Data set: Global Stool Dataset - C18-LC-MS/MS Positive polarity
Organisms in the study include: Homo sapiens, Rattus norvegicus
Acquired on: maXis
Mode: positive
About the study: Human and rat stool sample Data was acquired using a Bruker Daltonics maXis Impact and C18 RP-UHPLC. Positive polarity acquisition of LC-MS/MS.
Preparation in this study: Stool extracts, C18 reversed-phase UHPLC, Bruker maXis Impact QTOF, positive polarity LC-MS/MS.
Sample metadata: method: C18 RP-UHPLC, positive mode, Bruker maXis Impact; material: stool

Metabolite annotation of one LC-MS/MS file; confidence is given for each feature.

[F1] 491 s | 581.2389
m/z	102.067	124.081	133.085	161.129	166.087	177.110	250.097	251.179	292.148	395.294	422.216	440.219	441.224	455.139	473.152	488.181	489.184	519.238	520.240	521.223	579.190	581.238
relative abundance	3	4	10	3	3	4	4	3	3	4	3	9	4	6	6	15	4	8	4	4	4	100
ion	-	-	-	-	-	-	-	-	-	-	-	-	-	-	-	-	-	C32H33FN2NaO2+	-	-	-	precursor
ID: Likely formula C33H35FN2O5 ([M+Na]+, ion C33H35FN2NaO5+). Another ion of the same compound would help confirm this. Estimated probability 0.93.

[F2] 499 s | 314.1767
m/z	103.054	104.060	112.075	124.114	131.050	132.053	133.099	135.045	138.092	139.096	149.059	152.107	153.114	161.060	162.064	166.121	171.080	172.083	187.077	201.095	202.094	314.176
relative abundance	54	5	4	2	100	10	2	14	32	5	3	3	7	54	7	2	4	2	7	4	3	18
ion	C8H7+	-	-	-	C9H7O+	-	-	C8H7O2+	C8H12NO+	-	-	-	-	C10H9O2+	-	-	C12H11O+	-	-	-	-	precursor
ID: Ion formula C19H24NO3+; adduct and structure open. Estimated probability 1.00.

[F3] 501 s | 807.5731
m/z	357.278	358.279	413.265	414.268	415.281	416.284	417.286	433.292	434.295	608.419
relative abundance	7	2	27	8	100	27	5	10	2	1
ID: Ion formula C48H80NaO8+; adduct and structure open. Estimated probability 1.00.

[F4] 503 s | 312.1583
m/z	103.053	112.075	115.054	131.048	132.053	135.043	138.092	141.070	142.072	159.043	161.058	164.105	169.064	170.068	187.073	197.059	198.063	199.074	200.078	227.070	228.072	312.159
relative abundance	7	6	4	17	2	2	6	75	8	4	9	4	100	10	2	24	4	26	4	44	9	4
ion	C8H7+	C6H10NO+	C9H7+	C9H7O+	-	-	C8H12NO+	C11H9+	-	-	C10H9O2+	C10H14NO+	C12H9O+	-	-	C13H9O2+	-	C13H11O2+	-	C14H11O3+	-	precursor
ID: Ion formula C19H22NO3+; adduct and structure open. Estimated probability 1.00.

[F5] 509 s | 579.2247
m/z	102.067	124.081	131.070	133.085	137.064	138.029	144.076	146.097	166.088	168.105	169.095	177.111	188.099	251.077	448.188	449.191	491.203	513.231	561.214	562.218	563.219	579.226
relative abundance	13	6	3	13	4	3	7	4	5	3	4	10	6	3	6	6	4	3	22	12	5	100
ion	-	-	C6H11O3+	-	-	C8H5NNa+	-	-	C6H13FNO3+	-	-	-	-	-	-	C31H26FO2+	-	-	C33H31FN2NaO4+	-	-	precursor
ID: Likely formula C33H33FN2O5 ([M+Na]+, ion C33H33FN2NaO5+). Another ion of the same compound would help confirm this. Estimated probability 0.92.

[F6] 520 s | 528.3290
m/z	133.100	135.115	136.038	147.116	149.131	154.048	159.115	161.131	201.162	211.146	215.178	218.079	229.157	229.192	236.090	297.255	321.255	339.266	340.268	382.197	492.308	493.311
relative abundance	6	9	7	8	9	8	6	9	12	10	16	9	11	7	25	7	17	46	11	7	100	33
ion	C10H13+	C10H15+	C7H6NO2+	C11H15+	C11H17+	C7H8NO3+	C12H15+	C12H17+	C15H21+	C16H19+	C16H23+	C12H12NO3+	C16H21O+	C17H25+	C12H14NO4+	C22H33+	C24H33+	C24H35O+	-	C23H28NO4+	C31H42NO4+	-
ID: Ion formula C31H46NO6+; adduct and structure open. Likely class: Steroids and steroid derivatives. Estimated probability 0.98.

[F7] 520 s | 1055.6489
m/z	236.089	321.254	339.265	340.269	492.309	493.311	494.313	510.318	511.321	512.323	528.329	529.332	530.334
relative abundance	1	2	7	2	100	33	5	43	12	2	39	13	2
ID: Ion formula C62H91N2O12+; adduct and structure open. Estimated probability 0.92.

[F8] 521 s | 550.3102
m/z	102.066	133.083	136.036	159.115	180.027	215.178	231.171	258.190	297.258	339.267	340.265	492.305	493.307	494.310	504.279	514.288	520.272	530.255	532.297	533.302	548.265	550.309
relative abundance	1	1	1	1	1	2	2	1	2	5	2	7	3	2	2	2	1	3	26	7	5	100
ion	-	-	C5H7NNaO2+	C12H15+	-	-	-	-	C22H33+	-	-	-	-	-	-	-	-	-	C31H43NNaO5+	-	-	precursor
ID: Likely formula C31H45NO6 ([M+Na]+, ion C31H45NNaO6+). Estimated probability 0.94.
Possible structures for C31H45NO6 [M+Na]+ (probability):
  CC(CCC(=O)Nc1ccc(O)c(C(=O)O)c1)C1CCC2C3CCC4CC(O)CCC4(C)C3CC(O)C12C (in silico): 15%
  CC(CCC(=O)Nc1ccc(O)c(C(=O)O)c1)C1CCC2C3C(O)CC4CC(O)CCC4(C)C3CCC12C: 5%
  not listed: 80%

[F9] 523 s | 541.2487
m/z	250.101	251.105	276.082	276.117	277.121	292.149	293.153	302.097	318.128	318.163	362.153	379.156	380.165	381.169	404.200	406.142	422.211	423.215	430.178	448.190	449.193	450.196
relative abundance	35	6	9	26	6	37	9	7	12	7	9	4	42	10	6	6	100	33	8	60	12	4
ion	C17H13FN+	-	-	C19H15FN+	-	C20H19FN+	-	-	-	C22H21FN+	-	C26H20FN2+	-	-	-	-	-	-	-	-	-	-
ID: Ion formula C33H34FN2O4+; adduct and structure open. Estimated probability 1.00.

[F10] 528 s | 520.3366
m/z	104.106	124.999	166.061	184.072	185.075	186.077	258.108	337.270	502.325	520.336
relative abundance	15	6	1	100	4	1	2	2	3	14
ion	C5H14NO+	C2H6O4P+	-	C5H15NO4P+	-	-	-	-	-	precursor
ID: LPC 18:2, C26H50NO7P, [M+H]+; lysophosphatidylcholine by its class-specific fragments.

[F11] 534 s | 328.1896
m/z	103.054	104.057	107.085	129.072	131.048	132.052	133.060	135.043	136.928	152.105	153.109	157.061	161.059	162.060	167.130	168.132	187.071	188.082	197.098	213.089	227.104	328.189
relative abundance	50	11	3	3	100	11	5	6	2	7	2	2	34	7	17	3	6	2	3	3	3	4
ion	C8H7+	-	-	-	C9H7O+	-	-	C8H7O2+	-	C9H14NO+	-	-	C10H9O2+	-	-	-	-	-	-	-	-	precursor
ID: Ion formula C20H26NO3+; adduct and structure open. Estimated probability 1.00.

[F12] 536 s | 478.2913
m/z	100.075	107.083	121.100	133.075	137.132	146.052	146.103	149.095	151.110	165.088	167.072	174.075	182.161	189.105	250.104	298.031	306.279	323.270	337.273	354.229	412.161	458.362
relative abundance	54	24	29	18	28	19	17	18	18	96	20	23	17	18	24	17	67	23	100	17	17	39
ion	C5H10NO+	C8H11+	C9H13+	-	C10H17+	-	-	C10H13O+	C10H15O+	-	-	C7H12NO4+	-	-	-	-	C20H36NO+	C17H40O3P+	C21H37O3+	-	-	-
ID: LPE 18:2, C23H44NO7P, [M+H]+; lysophosphatidylethanolamine by its class-specific fragments.

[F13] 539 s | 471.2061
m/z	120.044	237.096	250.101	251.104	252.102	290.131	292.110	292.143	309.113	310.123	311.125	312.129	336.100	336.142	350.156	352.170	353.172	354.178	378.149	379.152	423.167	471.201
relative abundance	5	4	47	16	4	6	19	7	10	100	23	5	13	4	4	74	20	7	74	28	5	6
ion	-	-	C17H13FN+	-	-	C20H17FN+	-	-	-	-	-	-	-	-	C22H21FNO2+	-	-	-	-	-	C27H23N2O3+	precursor
ID: Likely formula C29H27FN2O3 ([M+H]+, ion C29H28FN2O3+). Estimated probability 0.97.
Possible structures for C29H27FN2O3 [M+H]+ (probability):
  CC(C)c1c(C(=O)Nc2ccccc2)c(-c2ccccc2)c(-c2ccc(F)cc2)n1CCC(=O)O (in silico): 18%
  not listed: 82%

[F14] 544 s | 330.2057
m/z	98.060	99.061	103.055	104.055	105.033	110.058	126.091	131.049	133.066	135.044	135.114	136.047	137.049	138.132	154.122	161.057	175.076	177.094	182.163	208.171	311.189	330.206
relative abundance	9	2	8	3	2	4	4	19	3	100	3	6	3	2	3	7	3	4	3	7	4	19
ion	C5H8NO+	-	C8H7+	-	-	-	C7H12NO+	C9H7O+	-	C8H7O2+	-	-	-	-	-	C10H9O2+	-	-	-	C13H22NO+	-	precursor
ID: Ion formula C20H28NO3+; adduct and structure open. Estimated probability 1.00.

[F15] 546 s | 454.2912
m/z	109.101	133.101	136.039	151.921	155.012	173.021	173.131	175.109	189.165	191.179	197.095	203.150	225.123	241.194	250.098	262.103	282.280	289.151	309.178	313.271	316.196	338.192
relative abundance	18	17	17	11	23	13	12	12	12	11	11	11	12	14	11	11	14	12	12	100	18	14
ion	C8H13+	C10H13+	C7H6NO2+	-	-	-	C13H17+	C12H15O+	-	C14H23+	C14H13O+	-	C9H22O4P+	C18H25+	-	C7H21NO7P+	C18H36NO+	-	C14H30O5P+	C19H37O3+	-	-
ID: Level 3: LPE 16:0 | C21H44NO7P | [M+H]+.

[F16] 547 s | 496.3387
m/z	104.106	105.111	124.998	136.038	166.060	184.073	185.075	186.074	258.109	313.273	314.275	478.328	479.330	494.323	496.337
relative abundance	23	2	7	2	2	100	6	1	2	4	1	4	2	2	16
ion	C5H14NO+	-	C2H6O4P+	-	-	-	-	-	-	-	-	C24H49NO6P+	-	-	precursor
ID: lysophosphatidylcholine; LPC 16:0; C24H50NO7P; [M+H]+.

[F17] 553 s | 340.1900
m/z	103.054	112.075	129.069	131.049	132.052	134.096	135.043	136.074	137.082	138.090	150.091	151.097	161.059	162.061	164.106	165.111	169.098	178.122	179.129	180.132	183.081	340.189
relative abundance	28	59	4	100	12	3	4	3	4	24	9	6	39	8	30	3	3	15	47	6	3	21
ion	C8H7+	C6H10NO+	-	C9H7O+	-	-	C8H7O2+	-	-	C8H12NO+	C9H12NO+	-	C10H9O2+	-	C10H14NO+	-	-	C11H16NO+	-	-	-	precursor
ID: Ion formula C21H26NO3+; adduct and structure open. Estimated probability 1.00.

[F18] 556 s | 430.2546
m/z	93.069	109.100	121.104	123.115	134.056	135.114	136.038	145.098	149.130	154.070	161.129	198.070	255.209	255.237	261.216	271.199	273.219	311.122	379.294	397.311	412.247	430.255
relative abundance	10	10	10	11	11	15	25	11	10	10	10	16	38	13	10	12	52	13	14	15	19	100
ion	C7H9+	C8H13+	-	-	C6H9NNaO+	-	C7H6NO2+	-	-	C4H12NO5+	-	-	-	-	C16H30NaO+	C17H28NaO+	-	-	-	-	C23H35NNaO4+	precursor
ID: Likely formula C23H37NO5 ([M+Na]+, ion C23H37NNaO5+). Likely class: Benzene and substituted derivatives. Another ion of the same compound would help confirm this. Estimated probability 0.93.

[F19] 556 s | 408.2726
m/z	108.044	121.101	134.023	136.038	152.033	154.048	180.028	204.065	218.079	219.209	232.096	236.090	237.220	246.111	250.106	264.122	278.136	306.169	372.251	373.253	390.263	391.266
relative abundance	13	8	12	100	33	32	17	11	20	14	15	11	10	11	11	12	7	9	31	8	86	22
ion	C6H6NO+	C9H13+	C7H4NO2+	C7H6NO2+	C7H6NO3+	C7H8NO3+	C8H6NO4+	C11H10NO3+	C12H12NO3+	C16H27+	-	C12H14NO4+	C16H29O+	-	C13H16NO4+	C14H18NO4+	C15H20NO4+	C17H24NO4+	C23H34NO3+	-	C23H36NO4+	-
ID: Ion formula C23H38NO5+; adduct and structure open. Estimated probability 1.00.

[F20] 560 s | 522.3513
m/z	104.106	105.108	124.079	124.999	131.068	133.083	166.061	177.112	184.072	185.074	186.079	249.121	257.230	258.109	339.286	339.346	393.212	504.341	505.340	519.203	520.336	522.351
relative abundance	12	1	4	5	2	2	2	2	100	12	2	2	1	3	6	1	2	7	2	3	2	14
ion	C5H14NO+	-	-	C2H6O4P+	-	-	-	-	C5H15NO4P+	-	-	-	-	-	C21H39O3+	-	-	C26H51NO6P+	-	-	-	precursor
ID: Level 3: LPC 18:1 | C26H52NO7P | [M+H]+.
